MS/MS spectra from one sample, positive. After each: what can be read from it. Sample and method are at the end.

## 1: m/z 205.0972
Mz:146.0598 | ab:100 | label:C9H8NO+ / Mz:118.0647 | ab:61 | label:C8H8N+ from *c1c[nH]c2ccccc12 / Mz:144.0805 | ab:27 | label:C10H10N+ / Mz:170.0598 | ab:14 | label:C11H8NO+ / Mz:132.0804 | ab:14 | label:C9H10N+ from *Cc1c[nH]c2ccccc12 / Mz:143.0726 | ab:10 / Mz:159.0914 | ab:9 | label:C10H11N2+ tryptophan immonium / Mz:188.0704 | ab:8 | label:C11H10NO2+
Mz:142.0648 | ab:7 | label:C10H8N+ / Mz:130.0648 | ab:4 | label:C9H8N+ indolylmethyl (quinolinium) / Mz:117.0695 | ab:4 | label:C9H9+ / Mz:160.0754 | ab:3 | label:C10H10NO+
ID: Putatively Tryptophan (C11H12N2O2, [M+H]+): NC(Cc1c[nH]c2ccccc12)C(=O)O. Eluted at 5.6 min.

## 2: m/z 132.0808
Mz:117.0568 | ab:100 | label:C8H7N+• / Mz:132.0803 | ab:58 | label:C9H10N+ precursor / Mz:115.0537 | ab:36 | label:C9H7+ / Mz:105.0692 | ab:19 | label:C8H9+ / Mz:130.0646 | ab:15 / Mz:95.0486 | ab:14 / Mz:104.0493 | ab:7 | label:C7H6N+ / Mz:103.0545 | ab:5 | label:C8H7+
Mz:93.0570 | ab:4 / Mz:119.1334 | ab:3
ID: The ion is C9H10N+. Possibly formed in the source. Estimated probability 1.00. Eluted at 5.6 min.

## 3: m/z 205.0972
Mz:146.0602 | ab:100 | label:C9H8NO+ / Mz:118.0651 | ab:61 | label:C8H8N+ from *c1c[nH]c2ccccc12 / Mz:144.0809 | ab:26 | label:C10H10N+ / Mz:170.0601 | ab:14 | label:C11H8NO+ / Mz:132.0808 | ab:14 | label:C9H10N+ from *Cc1c[nH]c2ccccc12 / Mz:143.0730 | ab:10 | label:C10H9N+• / Mz:159.0918 | ab:9 | label:C10H11N2+ tryptophan immonium / Mz:188.0707 | ab:7 | label:C11H10NO2+
Mz:142.0652 | ab:7 | label:C10H8N+ / Mz:130.0651 | ab:4 | label:C9H8N+ indolylmethyl (quinolinium) / Mz:117.0699 | ab:4 | label:C9H9+
ID: [M+H]+ of Tryptophan (C11H12N2O2); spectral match. NC(Cc1c[nH]c2ccccc12)C(=O)O. Eluted at 5.7 min.

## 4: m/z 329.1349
Mz:132.0439 | ab:100 | label:C8H6NO+ / Mz:123.0436 | ab:21 | label:C7H7O2+ / Mz:85.0280 | ab:17 | label:C4H5O2+ / Mz:283.0577 | ab:10 / Mz:95.0486 | ab:5 | label:C6H7O+ / Mz:278.2821 | ab:4 / Mz:204.0695 | ab:4 / Mz:174.0535 | ab:3
ID: C14H21N2O7+; most likely C14H17NO7 as [M+NH4]+. No structure assigned. Estimated probability 0.98. Eluted at 5.7 min.
Chance of each structure for C14H17NO7 [M+NH4]+: Dhurrin, N#CC(OC1OC(CO)C(O)C(O)C1O)c1ccc(O)cc1 (0.57) | not listed (0.43)

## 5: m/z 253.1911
Mz:180.1019 | ab:100 | label:C10H14NO2+ / Mz:123.1165 | ab:80 | label:C9H15+ / Mz:253.1917 | ab:14 | label:C14H25N2O2+ precursor / Mz:81.0695 | ab:10 | label:C6H9+ / Mz:95.0853 | ab:5 | label:C7H11+ / Mz:114.0546 | ab:5 | label:C5H8NO2+ / Mz:152.1070 | ab:3
ID: C14H25N2O2+; most likely C14H24N2O2 as [M+H]+. No structure assigned. Estimated probability 0.93. Eluted at 5.8 min.
Chance of each structure for C14H24N2O2 [M+H]+: CC1CC(=O)N(C2CC(C)(C)NC(C)(C)C2)C1=O (0.34) | 1-(2,2,6,6-tetramethylpiperidin-4-yl)piperidine-2,6-dione, CC1(C)CC(N2C(=O)CCCC2=O)CC(C)(C)N1 (0.15) | not listed (0.51)

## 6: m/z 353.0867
Mz:249.0756 | ab:100 | label:C13H13O5+ / Mz:177.0543 | ab:83 | label:C10H9O3+ / Mz:203.0700 | ab:66 | label:C12H11O3+ / Mz:139.0385 | ab:48 | label:C7H7O3+ / Mz:217.0493 | ab:41 | label:C12H9O4+ / Mz:199.0386 | ab:39 | label:C12H7O3+ / Mz:231.0653 | ab:29 | label:C13H11O4+ / Mz:147.0436 | ab:28 | label:C9H7O2+
Mz:167.0336 | ab:23 | label:C8H7O4+ / Mz:111.0435 | ab:22 | label:C6H7O2+ / Mz:189.0542 | ab:21 | label:C11H9O3+ / Mz:171.0437 | ab:21 | label:C11H7O2+ / Mz:161.0593 | ab:20 | label:C10H9O2+ / Mz:205.0491 | ab:14 | label:C11H9O4+ / Mz:175.0750 | ab:13 | label:C11H11O2+ / Mz:207.0646 | ab:12 | label:C11H11O4+
Mz:129.0179 | ab:10 | label:C5H5O4+ / Mz:175.0387 | ab:10 | label:C10H7O3+ / Mz:179.0699 | ab:9 | label:C10H11O3+ / Mz:143.0487 | ab:8 | label:C10H7O+ / Mz:159.0435 | ab:7 | label:C10H7O2+ / Mz:191.0698 | ab:6 | label:C11H11O3+ / Mz:140.0461 | ab:6 / Mz:221.0811 | ab:6 | label:C12H13O4+
Mz:249.0460 | ab:5 / Mz:119.0486 | ab:5 | label:C8H7O+ / Mz:133.0650 | ab:4 | label:C9H9O+ / Mz:234.0524 | ab:4 / Mz:188.0464 | ab:4 / Mz:115.0540 | ab:4 / Mz:87.0074 | ab:4 / Mz:160.0511 | ab:3
Mz:192.0402 | ab:3
ID: C16H17O9+; most likely C16H16O9 as [M+H]+. No structure assigned. Estimated probability 0.87. Eluted at 5.8 min.

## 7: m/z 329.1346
Mz:132.0440 | ab:100 | label:C8H6NO+ / Mz:123.0435 | ab:23 | label:C7H7O2+ / Mz:85.0280 | ab:17 | label:C4H5O2+ / Mz:127.0390 | ab:5 | label:C6H7O3+ / Mz:115.8769 | ab:5 / Mz:187.1551 | ab:5 / Mz:312.2425 | ab:4 / Mz:258.0494 | ab:4
ID: C14H21N2O7+; most likely C14H17NO7 as [M+NH4]+. No structure assigned. Estimated probability 0.99. Eluted at 5.8 min.
Chance of each structure for C14H17NO7 [M+NH4]+: Dhurrin, N#CC(OC1OC(CO)C(O)C(O)C1O)c1ccc(O)cc1 (0.57) | not listed (0.43)

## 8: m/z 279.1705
Mz:105.0330 | ab:100 | label:C7H5O+ / Mz:84.0804 | ab:20 | label:C5H10N+ / Mz:279.1702 | ab:10 | label:C15H23N2O3+ precursor / Mz:188.1065 | ab:8 | label:C12H14NO+ / Mz:114.1273 | ab:7 | label:C7H16N+ / Mz:130.1224 | ab:7 | label:C7H16NO+
ID: The ion is C15H23N2O3+. Estimated probability 0.99. Eluted at 5.9 min.
Chance of each structure for C15H22N2O3 [M+H]+: ethyl (2S)-6-amino-2-benzamidohexanoate, CCOC(=O)C(CCCCN)NC(=O)c1ccccc1 (0.07) | CN(C)CCCCC(NC(=O)c1ccccc1)C(=O)O (in silico) (0.06) | not listed (0.87)

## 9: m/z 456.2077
Mz:145.0856 | ab:100 | label:C7H13O3+ / Mz:127.0749 | ab:29 | label:C7H11O2+ / Mz:109.0644 | ab:9 | label:C7H9O+ / Mz:85.0281 | ab:7 | label:C4H5O2+ / Mz:178.9288 | ab:5 / Mz:396.7163 | ab:5 / Mz:416.9592 | ab:4
ID: C18H34NO12+; most likely C18H30O12 as [M+NH4]+. No structure assigned. Estimated probability 0.99. Eluted at 5.9 min.

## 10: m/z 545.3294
Mz:129.1018 | ab:100 | label:C6H13N2O+ / Mz:200.1392 | ab:40 | label:C9H18N3O2+ / Mz:84.0804 | ab:13 | label:C5H10N+ / Mz:426.2702 | ab:13 | label:C20H36N5O5+ / Mz:408.2624 | ab:11 | label:C23H32N6O+• / Mz:270.1816 | ab:7 / Mz:197.1647 | ab:7 | label:C11H21N2O+ / Mz:361.2437 | ab:5 | label:C16H33N4O5+
Mz:295.1725 | ab:5 / Mz:500.5139 | ab:5 / Mz:181.1917 | ab:4 / Mz:232.7949 | ab:4
ID: C24H45N6O8+; most likely C24H44N6O8 as [M+H]+. No structure assigned. Estimated probability 0.95. Eluted at 6.2 min.

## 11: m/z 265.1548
Mz:177.0546 | ab:100 | label:C10H9O3+ feruloyl acylium / Mz:145.0282 | ab:76 | label:C9H5O2+ / Mz:149.0596 | ab:6 | label:C9H9O2+ from *C=Cc1ccc(O)c(OC)c1 / Mz:117.0331 | ab:6 | label:C8H5O+
ID: [M+H]+ of C14H20N2O3: Feruloylputrescine, COc1cc(C=CC(=O)NCCCCN)ccc1O. Class: Cinnamic acids and derivatives. Estimated probability 0.95. Eluted at 6.3 min.
Chance of each structure for C14H20N2O3 [M+H]+: Feruloylputrescine, COc1cc(C=CC(=O)NCCCCN)ccc1O (0.95) | not listed (0.05)

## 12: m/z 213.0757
Mz:121.0280 | ab:100 | label:C7H5O2+ / Mz:121.0389 | ab:13 / Mz:111.0438 | ab:6 | label:C6H7O2+ / Mz:167.0344 | ab:5
ID: C10H13O5+; most likely C10H12O5 as [M+H]+. No structure assigned. Estimated probability 0.97. Eluted at 6.3 min.
Chance of each structure for C10H12O5 [M+H]+: 2,3-dihydroxypropyl 2-hydroxybenzoate, O=C(OCC(O)CO)c1ccccc1O (0.10) | 2,3-dihydroxypropyl 4-hydroxybenzoate, O=C(OCC(O)CO)c1ccc(O)cc1 (0.04) | not listed (0.86)

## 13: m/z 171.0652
Mz:95.0487 | ab:100 | label:C6H7O+ / Mz:107.0487 | ab:84 | label:C7H7O+ / Mz:81.0695 | ab:43 | label:C6H9+ / Mz:105.0443 | ab:27 / Mz:97.0643 | ab:26 | label:C6H9O+ / Mz:83.0488 | ab:15 | label:C5H7O+ / Mz:91.0541 | ab:6 | label:C7H7+ / Mz:111.0443 | ab:5 | label:C6H7O2+
ID: C8H11O4+; most likely C8H10O4 as [M+H]+. No structure assigned. Estimated probability 0.93. Eluted at 6.3 min.
Chance of each structure for C8H10O4 [M+H]+: 1,6-dihydroxy-5-methylcyclohexa-2,4-dienecarboxylic acid, CC1=CC=CC(O)(C(=O)O)C1O (0.07) | 5,6-dihydroxy-3a,4,5,6-tetrahydro-3H-2-benzofuran-1-one, O=C1OCC2CC(O)C(O)C=C12 (0.04) | 5-hydroxy-4,10-dioxatricyclo[5.2.1.02,6]decan-3-one, O=C1OC(O)C2C3CCC(O3)C12 (0.03) | not listed (0.86)

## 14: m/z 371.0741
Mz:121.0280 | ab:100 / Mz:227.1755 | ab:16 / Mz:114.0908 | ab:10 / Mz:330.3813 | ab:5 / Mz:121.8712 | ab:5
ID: Unassigned. Eluted at 6.3 min.

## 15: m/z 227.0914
Mz:181.0492 | ab:100 | label:C9H9O4+ / Mz:140.0463 | ab:42 | label:C7H8O3+• / Mz:171.0648 | ab:20 | label:C8H11O4+ / Mz:95.0487 | ab:8 | label:C6H7O+ / Mz:125.0592 | ab:4 / Mz:148.8964 | ab:4 / Mz:99.9689 | ab:4 / Mz:108.8548 | ab:4
ID: The ion is C11H15O5+. Class: Organooxygen compounds. Estimated probability 1.00. Eluted at 7.1 min.

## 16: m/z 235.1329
Mz:145.1008 | ab:100 | label:C11H13+ / Mz:157.1010 | ab:59 | label:C12H13+ / Mz:156.0931 | ab:33 | label:C12H12+• / Mz:171.1165 | ab:26 | label:C13H15+ / Mz:143.0852 | ab:25 | label:C11H11+ / Mz:187.1113 | ab:24 | label:C13H15O+ / Mz:117.0694 | ab:22 | label:C9H9+ / Mz:105.0694 | ab:21 | label:C8H9+
Mz:131.0853 | ab:19 | label:C10H11+ / Mz:129.0694 | ab:16 | label:C10H9+ / Mz:119.0850 | ab:15 | label:C9H11+ / Mz:142.0771 | ab:15 | label:C11H10+• / Mz:159.1168 | ab:15 | label:C12H15+ / Mz:173.1324 | ab:14 | label:C13H17+ / Mz:147.1165 | ab:13 | label:C11H15+ / Mz:130.0775 | ab:9
Mz:199.1114 | ab:8 | label:C14H15O+ / Mz:133.0641 | ab:7 | label:C9H9O+ / Mz:91.0537 | ab:6 | label:C7H7+ / Mz:166.0782 | ab:5 / Mz:189.1266 | ab:5 | label:C13H17O+ / Mz:141.0694 | ab:5 | label:C11H9+ / Mz:205.1223 | ab:5 | label:C13H17O2+ / Mz:181.1008 | ab:5 | label:C14H13+
Mz:133.1006 | ab:4 | label:C10H13+
ID: C14H19O3+; most likely C14H18O3 as [M+H]+. No structure assigned. Estimated probability 0.76. Eluted at 7.1 min.
Chance of each structure for C14H18O3 [M+H]+: Pterosin G, Cc1cc2c(c(C)c1CCO)C(=O)C(CO)C2 (0.07) | CC1=CC2CC(C)(C)C(O)C2C2=C1COC2=O (0.04) | not listed (0.89)

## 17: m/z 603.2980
Mz:230.0771 | ab:100 | label:C8H12N3O5+ / Mz:343.1620 | ab:38 | label:C16H25NO7+• / Mz:86.0960 | ab:37 | label:C5H12N+ / Mz:202.0821 | ab:31 | label:C7H12N3O4+ / Mz:284.1239 | ab:15 | label:C12H18N3O5+ / Mz:184.0714 | ab:12 | label:C7H10N3O3+ / Mz:326.1355 | ab:9 / Mz:199.1801 | ab:8 | label:C11H23N2O+
Mz:325.1518 | ab:8 / Mz:261.1452 | ab:7 | label:C12H17N6O+ / Mz:185.0553 | ab:7 | label:C7H9N2O4+ / Mz:308.1242 | ab:7 / Mz:212.0669 | ab:6 / Mz:213.0506 | ab:5 / Mz:238.1197 | ab:4 / Mz:148.0602 | ab:3
ID: C25H43N6O11+; most likely C25H42N6O11 as [M+H]+. No structure assigned. Class: Carboxylic acids and derivatives. Estimated probability 0.99. Eluted at 7.2 min.

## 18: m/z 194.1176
Mz:117.0330 | ab:100 | label:C8H5O+ / Mz:145.0281 | ab:81 / Mz:149.0593 | ab:51 | label:C9H9O2+ / Mz:89.0382 | ab:39 | label:C7H5+ / Mz:135.0436 | ab:21 | label:C8H7O2+ / Mz:134.0358 | ab:19 | label:C8H6O2+• / Mz:177.0543 | ab:17 / Mz:163.0387 | ab:11
Mz:91.0539 | ab:5 | label:C7H7+ / Mz:162.0308 | ab:4 / Mz:106.0412 | ab:4 / Mz:103.0544 | ab:3
ID: The ion is C11H16NO2+. Estimated probability 0.99. Eluted at 7.2 min.

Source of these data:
Acquired on: Orbitrap Fusion
Run type: pooled QC
Method: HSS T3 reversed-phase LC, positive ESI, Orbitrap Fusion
Data set: Sorghum Root Metabolomics
Tags: Sorghum, root, plant
